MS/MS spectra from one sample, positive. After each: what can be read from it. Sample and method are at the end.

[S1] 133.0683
[62.9903, 122] <CH3OS+ (loss of C5H10)>;
[69.0702, 999] <C5H9+ (loss of CH4OS)>;
[70.0736, 43];
[71.0859, 117] <C5H11+ (loss of CH2OS)>;
[122.0190, 40];
[133.0682, 553] <precursor>
Annotation: The ion is C6H13OS+. Confidence 1.00. RT = 59 s

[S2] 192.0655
[120.0444, 51] <C7H6NO+ (loss of C3H4O2)>;
[146.0601, 444] <C9H8NO+ (loss of CH2O2)>;
[148.0393, 162] <C8H6NO2+ (loss of C2H4O)>;
[174.0550, 999] <C10H8NO2+ (loss of H2O)>;
[175.0585, 65];
[192.0655, 324] <precursor>
Annotation: The ion is C10H10NO3+. Confidence 1.00. RT = 60 s

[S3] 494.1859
[57.0340, 107] <C3H5O+>;
[69.0338, 105] <C4H5O+>;
[73.0287, 350] <C3H5O2+>;
[85.0285, 210] <C4H5O2+>;
[97.0285, 301] <C5H5O2+>;
[115.0391, 282] <C5H7O3+>;
[127.0391, 95] <C6H7O3+>;
[145.0495, 75] <C6H9O4+>;
[151.0391, 424] <C8H7O3+>;
[183.0653, 999] <C9H11O4+>
Annotation: Ion C20H32NO13+, likely [M+NH4]+ of C20H28O13; structure open. Class: Tannins. Confidence 1.00. RT = 62 s.
Chance of each structure for C20H28O13 [M+NH4]+: COC(=O)c1ccc(OC2OC(COC3OCC(O)C(O)C3O)C(O)C(O)C2O)c(OC)c1 (in silico) 21%; Primulaverin, COC(=O)c1cc(OC)ccc1OC1OC(COC2OCC(O)C(O)C2O)C(O)C(O)C1O 8%; Primeverin, COC(=O)c1ccc(OC)cc1OC1OC(COC2OCC(O)C(O)C2O)C(O)C(O)C1O 6%; not listed 65%

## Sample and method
MS platform: Q-Exactive plus
Preparation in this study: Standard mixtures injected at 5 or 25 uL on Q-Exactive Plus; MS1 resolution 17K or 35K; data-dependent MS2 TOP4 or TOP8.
Run type: standard
Method: MS1 resolution 17K, TOP8
Material: NIH standard mixture
Dose: concentration level 1
Project: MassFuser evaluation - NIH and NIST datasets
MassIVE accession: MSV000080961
